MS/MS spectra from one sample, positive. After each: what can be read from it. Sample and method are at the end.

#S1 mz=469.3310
	95.0856|91 [C7H11+]
	105.0699|61 [C8H9+]
	107.0854|69 [C8H11+]
	109.1012|80 [C8H13+]
	119.0855|81 [C9H11+]
	121.1012|82
	133.1012|63
	135.1169|59 [C10H15+]
	147.1168|67
	161.1326|87 [C12H17+]
	163.1483|72 [C12H19+]
	173.1324|63 [C13H17+]
	187.1482|78 [C14H19+]
	189.1640|55 [C14H21+]
	191.1794|100 [C14H23+]
	203.1796|74 [C15H23+]
	217.1951|89 [C16H25+]
	469.3374|79
Interpretation: Ion C30H45O4+; neutral C30H44O4, RDBE 9; structure open. Elutes at 5.6 min.

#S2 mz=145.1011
	62.9295|1
	67.0545|1 [C5H7+]
	91.0542|4 [C7H7+]
	103.0541|1 [C8H7+]
	105.0699|14 [C8H9+]
	115.0541|1 [C9H7+]
	117.0698|13 [C9H9+]
	121.9662|5
	128.0622|1
	129.0698|1 [C10H9+]
	130.0779|10 [C10H10+•]
	143.0855|4
	145.1012|100
Interpretation: Ion formula C11H13+; adduct and structure open. May be an in-source fragment. Estimated probability 1.00. Elutes at 5.8 min.

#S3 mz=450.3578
	81.0700|21 [C6H9+]
	95.0855|12 [C7H11+]
	107.0855|7 [C8H11+]
	109.1012|26 [C8H13+]
	121.1012|7
	159.1170|9 [C12H15+]
	213.1638|21 [C16H21+]
	229.1583|9
	231.1743|23
	241.1953|11 [C18H25+]
	257.1897|7
	259.2057|14
	269.1902|8
	271.2056|10
	341.2483|10
	379.2997|38 [C27H39O+]
	397.3102|100 [C27H41O2+]
	415.3206|77 [C27H43O3+]
Interpretation: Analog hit: trihydroxycholestanoic acid | CC(CCCC(C)C1CCC2C3C(O)CC4CC(O)CCC4(C)C3CC(O)C12C)C(=O)O | [M+NH4]+ | delta -18.0106 | -H2O. That gives C27H48NO4+. The scaffold is a hypothesis. Elutes at 5.6 min.

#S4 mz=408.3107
	107.0855|5 [C8H11+]
	121.1011|4
	159.1167|5 [C12H15+]
	213.1637|9 [C16H21+]
	227.1793|5
	285.2216|4
	319.2419|11 [C24H31+]
	337.2526|48 [C24H33O+]
	355.2631|100 [C24H35O2+]
	373.2737|31 [C24H37O3+]
	408.3089|5 [C24H42NO4+ precursor]
Interpretation: Ion formula C24H42NO4+; adduct and structure open. Estimated probability 1.00. Elutes at 5.8 min.

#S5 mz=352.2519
	55.0548|4 [C4H7+]
	57.0704|7 [C4H9+]
	67.0546|6 [C5H7+]
	69.0702|9 [C5H9+]
	70.0655|5 [C4H8N+]
	71.0859|5 [C5H11+]
	81.0701|13 [C6H9+]
	83.0857|8 [C6H11+]
	95.0856|17 [C7H11+]
	97.1013|6 [C7H13+]
	105.9957|9 [C2H4NO2S+]
	109.1012|14 [C8H13+]
	123.1168|6 [C9H15+]
	124.0064|75 [C2H6NO3S+]
	252.2687|13 [C17H34N+]
	334.2411|100 [C17H36NO3S+]
	352.2521|22 [C17H38NO4S+ precursor]
Interpretation: Likely formula C17H37NO4S ([M+H]+, ion C17H38NO4S+). Estimated probability 0.98. Elutes at 5.7 min.
Ranked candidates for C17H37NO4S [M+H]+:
0.30 Capnine, CC(C)CCCCCCCCCCCC(O)C(N)CS(=O)(=O)O
0.08 CCCCCCCCCCCCCCC(O)C(N)CS(=O)(=O)O (in silico)
0.62 not listed

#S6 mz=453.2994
	81.0700|35 [C6H9+]
	95.0855|54 [C7H11+]
	107.0855|52 [C8H11+]
	109.1012|38 [C8H13+]
	119.0855|50 [C9H11+]
	121.1011|38
	133.1012|42
	145.1011|62
	147.1169|31
	149.1325|30 [C11H17+]
	159.1169|53 [C12H15+]
	161.1325|40 [C12H17+]
	163.1481|39 [C12H19+]
	173.1324|52 [C13H17+]
	175.1482|33 [C13H19+]
	187.1481|100 [C14H19+]
	189.1637|59 [C14H21+]
	201.1637|80
Interpretation: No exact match. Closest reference: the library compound, CC1(C(=O)O)CCC2(C)CCC3(C)C(=C2C1)CC(=O)C1C2(C)CCC(=O)C(C)(C)C2CCC13C ([M+H]+ 469.3312), shifted by -16.0313 (-CH4). That gives C29H40O4 ([M+H]+). The link is tentative. Elutes at 5.6 min.

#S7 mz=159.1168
	67.0546|1 [C5H7+]
	91.0542|3 [C7H7+]
	105.0699|7 [C8H9+]
	117.0699|11 [C9H9+]
	119.0855|3 [C9H11+]
	129.0698|3 [C10H9+]
	130.0776|2 [C10H10+•]
	131.0855|20 [C10H11+]
	144.0935|11 [C11H12+•]
	157.1011|2
	159.1169|100 [C12H15+ precursor]
Interpretation: Ion formula C12H15+; adduct and structure open. Estimated probability 1.00. Elutes at 5.6 min.

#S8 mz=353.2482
	81.0701|10 [C6H9+]
	93.0699|7 [C7H9+]
	95.0855|11 [C7H11+]
	105.0699|7 [C8H9+]
	107.0855|10 [C8H11+]
	109.1012|7 [C8H13+]
	119.0855|9 [C9H11+]
	121.1012|7
	145.1012|10
	147.1168|6
	157.1013|6 [C12H13+]
	159.1168|7 [C12H15+]
	199.1482|7 [C15H19+]
	211.1482|11 [C16H19+]
	283.2053|6 [C20H27O+]
	317.2270|7 [C24H29+]
	335.2369|35 [C24H31O+]
	353.2479|100 [C24H33O2+ precursor]
Interpretation: Ion formula C24H33O2+; adduct and structure open. May be an in-source fragment. Estimated probability 0.99. Elutes at 5.6 min.

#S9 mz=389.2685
	95.0858|13 [C7H11+]
	107.0856|12 [C8H11+]
	119.0854|12 [C9H11+]
	133.1010|12
	145.1012|28
	147.1168|59
	149.0962|24 [C10H13O+]
	157.1010|12 [C12H13+]
	159.1174|13 [C12H15+]
	161.1324|12 [C12H17+]
	199.1481|13 [C15H19+]
	213.1640|16 [C16H21+]
	307.2423|15 [C23H31+]
	325.2526|100 [C23H33O+]
	335.2371|25 [C24H31O+]
	353.2470|44 [C24H33O2+]
	371.2584|66 [C24H35O3+]
	389.2693|18 [C24H37O4+ precursor]
Interpretation: Ion formula C24H37O4+; adduct and structure open. Estimated probability 1.00. Elutes at 5.6 min.

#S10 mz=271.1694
	81.0701|21 [C6H9+]
	95.0856|26 [C7H11+]
	107.0855|29 [C8H11+]
	109.0649|42 [C7H9O+]
	119.0856|20 [C9H11+]
	135.0805|35 [C9H11O+]
	143.0855|21 [C11H11+]
	145.1013|26
	149.0961|21 [C10H13O+]
	169.1010|24 [C13H13+]
	171.1168|53 [C13H15+]
	195.1169|75 [C15H15+]
	211.1480|40 [C16H19+]
	213.1274|100 [C15H17O+]
	229.1587|21 [C16H21O+]
	253.1588|34 [C18H21O+]
	253.1949|21
	271.1694|93 [C18H23O2+ precursor]
Interpretation: Ion formula C18H23O2+; adduct and structure open. Estimated probability 0.99. Elutes at 5.7 min.

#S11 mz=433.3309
	81.0701|52 [C6H9+]
	95.0856|43 [C7H11+]
	107.0856|33 [C8H11+]
	109.1012|76 [C8H13+]
	119.0856|26 [C9H11+]
	121.1012|35
	145.1012|31
	157.1015|27 [C12H13+]
	159.1169|33 [C12H15+]
	213.1638|86
	229.1590|30
	231.1743|55
	241.1950|33
	257.1899|27
	379.2997|47 [C27H39O+]
	397.3102|92 [C27H41O2+]
	415.3207|100 [C27H43O3+]
	433.3320|68 [C27H45O4+ precursor]
Interpretation: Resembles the [M+H]+ spectrum of cholestan-6-oxo-3,5-diol (LMST01010126) (CC(C)CCCC(C)C1CCC2C3CC(=O)C4(O)CC(O)CCC4(C)C3CCC12C, m/z 419.3520); the precursor differs by +O -H2. Formula C27H44O4, [M+H]+. The link is tentative. Elutes at 5.6 min.

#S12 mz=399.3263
	69.0702|19 [C5H9+]
	81.0701|32 [C6H9+]
	95.0856|29 [C7H11+]
	107.0856|24 [C8H11+]
	109.1012|44 [C8H13+]
	119.0856|18 [C9H11+]
	121.1012|19
	133.1012|20
	135.1168|15 [C10H15+]
	145.1013|21
	147.1168|26
	159.1169|21 [C12H15+]
	161.1326|22 [C12H17+]
	199.1484|15 [C15H19+]
	213.1636|19 [C16H21+]
	271.2059|15 [C19H27O+]
	381.3162|81 [C27H41O+]
	399.3276|100 [C27H43O2+ precursor]
Interpretation: Ion formula C27H43O2+; adduct and structure open. Likely class: Steroids and steroid derivatives. Estimated probability 1.00. Elutes at 5.7 min.

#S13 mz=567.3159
	55.0548|9 [C4H7+]
	67.0546|9 [C5H7+]
	79.0544|7 [C6H7+]
	81.0700|5 [C6H9+]
	83.0856|10 [C6H11+]
	97.1013|31 [C7H13+]
	107.0856|11 [C8H11+]
	125.0961|37 [C8H13O+]
	135.0804|6 [C9H11O+]
	153.0910|100 [C9H13O2+]
	163.0755|5 [C10H11O2+]
	171.1018|6 [C9H15O3+]
	189.1121|31 [C9H17O4+]
	227.1279|26 [C12H19O4+]
	305.1747|8 [C18H25O4+]
	379.2115|20 [C21H31O6+]
	397.2217|6 [C21H33O7+]
	567.3192|8 [C30H47O10+ precursor]
Interpretation: Tentative composition C30H47O10+. This ion alone may not settle the call. Estimated probability 0.82. Elutes at 5.6 min.

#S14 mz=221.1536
	81.0700|12 [C6H9+]
	93.0699|12 [C7H9+]
	95.0855|12 [C7H11+]
	105.0699|13 [C8H9+]
	107.0855|23 [C8H11+]
	119.0855|23 [C9H11+]
	121.1011|9
	133.1012|19
	147.1168|6
	159.1169|12 [C12H15+]
	161.0964|7 [C11H13O+]
	161.1325|71 [C12H17+]
	165.0911|6 [C10H13O2+]
	175.1481|28 [C13H19+]
	185.1324|12 [C14H17+]
	193.1587|5
	203.1431|28 [C14H19O+]
	221.1536|100 [C14H21O2+ precursor]
Interpretation: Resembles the [M+H-H2O]+ spectrum of Walleminone (C=C1CC(O)C(O)C(C)C(=O)CC2C1CC2(C)C, m/z 235.1693); the precursor differs by -CH2. Ion formula C14H21O2+. Treat the relationship as a lead only. Elutes at 5.8 min.

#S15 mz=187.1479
	81.0701|4 [C6H9+]
	91.0541|2 [C7H7+]
	93.0699|3 [C7H9+]
	95.0857|2 [C7H11+]
	105.0700|6 [C8H9+]
	107.0856|2 [C8H11+]
	117.0699|4 [C9H9+]
	119.0855|4 [C9H11+]
	131.0856|16 [C10H11+]
	133.1012|2
	143.0857|2 [C11H11+]
	145.1012|46
	157.1010|2 [C12H13+]
	158.1094|4
	159.1169|21 [C12H15+]
	172.1247|7 [C13H16+•]
	187.1482|100 [C14H19+ precursor]
Interpretation: Ion formula C14H19+; adduct and structure open. Estimated probability 1.00. Elutes at 5.8 min.

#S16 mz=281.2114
	67.0553|17
	69.0709|9
	71.0858|35 [C5H11+]
	79.0544|10 [C6H7+]
	81.0701|17 [C6H9+]
	83.0857|9 [C6H11+]
	93.0700|15 [C7H9+]
	95.0492|13 [C6H7O+]
	95.0855|18 [C7H11+]
	97.1012|10 [C7H13+]
	99.0805|26 [C6H11O+]
	107.0856|12 [C8H11+]
	109.1012|19 [C8H13+]
	119.0856|9 [C9H11+]
	137.0961|18 [C9H13O+]
	151.1118|45 [C10H15O+]
	263.2007|70 [C17H27O2+]
	281.2112|100 [C17H29O3+ precursor]
Interpretation: Level 3: related to FA 18:3;O, with -CH2 (-14.0157 Da). Ion C17H29O3+, neutral C17H28O3. Reads as one CH2 fewer (demethylated form or lower homolog). The scaffold is a hypothesis. Elutes at 5.7 min.

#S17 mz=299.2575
	55.0548|11 [C4H7+]
	57.0340|25 [C3H5O+]
	57.0704|69 [C4H9+]
	67.0546|16 [C5H7+]
	69.0702|30 [C5H9+]
	71.0859|47 [C5H11+]
	81.0701|36 [C6H9+]
	83.0857|22 [C6H11+]
	85.1013|32 [C6H13+]
	93.0699|10 [C7H9+]
	95.0856|46 [C7H11+]
	97.1013|16 [C7H13+]
	107.0855|8 [C8H11+]
	109.1012|26 [C8H13+]
	111.1168|9 [C8H15+]
	123.1167|13 [C9H15+]
	243.2320|9 [C15H31O2+]
	299.2587|100 [C18H35O3+ precursor]
Interpretation: Ion formula C18H35O3+; adduct and structure open. Estimated probability 1.00. Elutes at 5.8 min.

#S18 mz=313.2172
	81.0701|6 [C6H9+]
	95.0856|8 [C7H11+]
	105.0700|4 [C8H9+]
	109.1012|5 [C8H13+]
	119.0855|28 [C9H11+]
	133.1012|9
	143.0857|4 [C11H11+]
	145.1012|6
	147.1168|5
	157.1013|13 [C12H13+]
	159.1169|8 [C12H15+]
	171.1168|30 [C13H15+]
	173.1325|5 [C13H17+]
	183.1168|5 [C14H15+]
	185.1325|9 [C14H17+]
	199.1479|5 [C15H19+]
	277.1937|5
	313.2159|100 [C21H29O2+ precursor]
Interpretation: Tentative composition C21H29O2+. Estimated probability 0.81. Elutes at 5.8 min.

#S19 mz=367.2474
	67.0547|11 [C5H7+]
	69.0702|11 [C5H9+]
	71.0859|22 [C5H11+]
	79.0545|7 [C6H7+]
	81.0700|16 [C6H9+]
	93.0700|10 [C7H9+]
	95.0855|13 [C7H11+]
	97.1012|8 [C7H13+]
	99.0805|20 [C6H11O+]
	107.0855|12 [C8H11+]
	109.1012|13 [C8H13+]
	119.0858|7 [C9H11+]
	121.1012|8
	133.1010|10
	159.1171|8 [C12H15+]
	275.2004|10 [C18H27O2+]
	293.2111|100 [C18H29O3+]
	367.2478|40 [C21H35O5+ precursor]
Interpretation: Ion formula C21H35O5+; adduct and structure open. Estimated probability 0.96. Elutes at 5.7 min.

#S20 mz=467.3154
	95.0856|51
	107.0855|34 [C8H11+]
	109.1012|70 [C8H13+]
	121.1012|45
	133.1011|49
	145.1013|37
	147.1168|26
	159.1170|80 [C12H15+]
	161.1325|28 [C12H17+]
	163.1482|47 [C12H19+]
	173.1326|79 [C13H17+]
	177.1637|49 [C13H21+]
	187.1482|41 [C14H19+]
	189.1637|28 [C14H21+]
	201.1637|100 [C15H21+]
	203.1794|38 [C15H23+]
	215.1795|39 [C16H23+]
	467.3156|90 [C30H43O4+ precursor]
Interpretation: Level 3: related to the [M+H-H2O]+ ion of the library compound, C=C(C)C1CCC2(C(=O)O)CCC3(C)C(CCC4C5(C)CCC(=O)C(C)(C)C5C(O)CC43C)C12, with +O -H2 (+13.9793 Da). That gives C30H43O4+. Treat the relationship as a lead only. Elutes at 5.8 min.

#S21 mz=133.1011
	91.0543|20 [C7H7+]
	93.0698|3 [C7H9+]
	105.0699|66 [C8H9+]
	131.0856|8
	133.1012|100
Interpretation: Ion formula C10H13+; adduct and structure open. Estimated probability 1.00. Elutes at 5.8 min.

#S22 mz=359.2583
	95.0856|12 [C7H11+]
	105.0699|15 [C8H9+]
	107.0856|13 [C8H11+]
	109.1012|13 [C8H13+]
	119.0856|10 [C9H11+]
	121.1013|12
	123.0803|10 [C8H11O+]
	145.1012|12
	159.1170|14 [C12H15+]
	199.1481|11 [C15H19+]
	213.1638|12 [C16H21+]
	251.1792|12
	269.1900|41 [C19H25O+]
	281.2267|10 [C21H29+]
	299.2366|9 [C21H31O+]
	323.2368|14 [C23H31O+]
	341.2469|11 [C23H33O2+]
	359.2578|100 [C23H35O3+ precursor]
Interpretation: Ion formula C23H35O3+; adduct and structure open. Estimated probability 1.00. Elutes at 5.7 min.

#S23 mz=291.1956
	57.0704|48 [C4H9+]
	67.0546|16 [C5H7+]
	81.0701|18 [C6H9+]
	85.0649|52 [C5H9O+]
	93.0700|13 [C7H9+]
	95.0492|15 [C6H7O+]
	95.0856|14 [C7H11+]
	107.0856|13 [C8H11+]
	109.1012|20 [C8H13+]
	119.0855|15 [C9H11+]
	137.0961|16 [C9H13O+]
	145.1012|11
	163.1117|12 [C11H15O+]
	171.1169|11 [C13H15+]
	207.1381|19 [C13H19O2+]
	245.1900|22
	273.1849|24 [C18H25O2+]
	291.1954|100 [C18H27O3+ precursor]
Interpretation: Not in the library, but it fragments like FA 18:4 offset by +13.9793 = +O -H2. That gives C18H26O3 ([M+H]+). The scaffold is a hypothesis. Elutes at 5.6 min.

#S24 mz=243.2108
	81.0701|13 [C6H9+]
	93.0699|6 [C7H9+]
	95.0855|14 [C7H11+]
	105.0699|6 [C8H9+]
	107.0856|9 [C8H11+]
	109.1012|8 [C8H13+]
	119.0855|5 [C9H11+]
	121.1012|8
	133.1012|10
	135.1168|11 [C10H15+]
	147.1168|15
	149.1326|11 [C11H17+]
	159.1169|6 [C12H15+]
	161.1327|9 [C12H17+]
	173.1326|9 [C13H17+]
	187.1481|13 [C14H19+]
	201.1638|6 [C15H21+]
	243.2109|100 [C18H27+ precursor]
Interpretation: Ion formula C18H27+; adduct and structure open. Estimated probability 1.00. Elutes at 5.8 min.

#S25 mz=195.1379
	67.0546|56 [C5H7+]
	79.0545|45 [C6H7+]
	81.0701|100 [C6H9+]
	83.0494|29 [C5H7O+]
	91.0543|23 [C7H7+]
	93.0700|83 [C7H9+]
	95.0856|58 [C7H11+]
	97.0649|22 [C6H9O+]
	107.0856|42 [C8H11+]
	117.0698|21 [C9H9+]
	121.1012|20
	131.0855|21 [C10H11+]
	133.1013|25
	135.1168|62 [C10H15+]
	149.1326|31 [C11H17+]
	159.1170|39 [C12H15+]
	177.1275|29 [C12H17O+]
	195.1380|60 [C12H19O2+ precursor]
Interpretation: Ion formula C12H19O2+; adduct and structure open. Estimated probability 1.00. Elutes at 5.7 min.

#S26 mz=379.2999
	81.0701|11 [C6H9+]
	95.0855|15 [C7H11+]
	107.0856|12 [C8H11+]
	109.1012|17 [C8H13+]
	119.0856|8 [C9H11+]
	121.1012|8
	145.1011|9
	147.1168|10
	149.1325|8 [C11H17+]
	159.1169|11 [C12H15+]
	161.1325|11 [C12H17+]
	163.1482|9 [C12H19+]
	173.1325|7 [C13H17+]
	201.1638|7 [C15H21+]
	269.1899|7 [C19H25O+]
	323.2371|8 [C23H31O+]
	361.2887|14 [C27H37+]
	379.2992|100 [C27H39O+ precursor]
Interpretation: Ion formula C27H39O+; adduct and structure open. Estimated probability 1.00. Elutes at 5.6 min.

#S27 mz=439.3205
	81.0700|66 [C6H9+]
	95.0855|84 [C7H11+]
	107.0855|73 [C8H11+]
	109.1012|77 [C8H13+]
	119.0856|67 [C9H11+]
	121.1012|66
	133.1011|55
	135.1168|59 [C10H15+]
	145.1012|61
	149.0961|65 [C10H13O+]
	159.1169|77 [C12H15+]
	161.1325|55 [C12H17+]
	173.1325|58 [C13H17+]
	187.1481|100 [C14H19+]
	189.1637|59 [C14H21+]
	201.1637|53 [C15H21+]
	393.3152|56
	439.3153|72 [C29H43O3+ precursor]
Interpretation: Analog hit: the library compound | CC(=CCCC(C)C1CCC2(C)C3=CCC4C(C)(C)C(=O)CCC4(C)C3CCC12C)C(=O)O | [M+H-H2O]+ | delta +1.9793 | +O -CH2. Ion formula C29H43O3+. The link is tentative. Elutes at 5.7 min.

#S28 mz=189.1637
	67.0546|3 [C5H7+]
	79.0544|3 [C6H7+]
	81.0701|18 [C6H9+]
	91.0543|6 [C7H7+]
	93.0699|12 [C7H9+]
	95.0856|28 [C7H11+]
	105.0699|15 [C8H9+]
	107.0855|18 [C8H11+]
	109.1012|8 [C8H13+]
	119.0856|22 [C9H11+]
	121.1012|6
	133.1012|33
	145.1011|5
	147.1168|21
	161.1326|12 [C12H17+]
	171.1169|4
	174.1039|3
	189.1638|100 [C14H21+ precursor]
Interpretation: Ion formula C14H21+; adduct and structure open. Estimated probability 1.00. Elutes at 5.8 min.

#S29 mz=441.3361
	81.0701|25 [C6H9+]
	95.0855|47 [C7H11+]
	105.0700|21 [C8H9+]
	107.0856|28 [C8H11+]
	109.1012|33 [C8H13+]
	119.0855|43 [C9H11+]
	121.1012|29
	133.1012|24
	135.1168|20 [C10H15+]
	147.1168|25
	149.0962|100 [C10H13O+]
	149.1325|30 [C11H17+]
	161.1325|30 [C12H17+]
	175.1482|30 [C13H19+]
	177.1639|27 [C13H21+]
	189.1637|34 [C14H21+]
	203.1795|35 [C15H23+]
	441.3384|41 [C29H45O3+ precursor]
Interpretation: Ion formula C29H45O3+; adduct and structure open. Estimated probability 1.00. Elutes at 5.6 min.

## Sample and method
Source given for the study: environmental samples
Acquired on: Q Exactive
Preparation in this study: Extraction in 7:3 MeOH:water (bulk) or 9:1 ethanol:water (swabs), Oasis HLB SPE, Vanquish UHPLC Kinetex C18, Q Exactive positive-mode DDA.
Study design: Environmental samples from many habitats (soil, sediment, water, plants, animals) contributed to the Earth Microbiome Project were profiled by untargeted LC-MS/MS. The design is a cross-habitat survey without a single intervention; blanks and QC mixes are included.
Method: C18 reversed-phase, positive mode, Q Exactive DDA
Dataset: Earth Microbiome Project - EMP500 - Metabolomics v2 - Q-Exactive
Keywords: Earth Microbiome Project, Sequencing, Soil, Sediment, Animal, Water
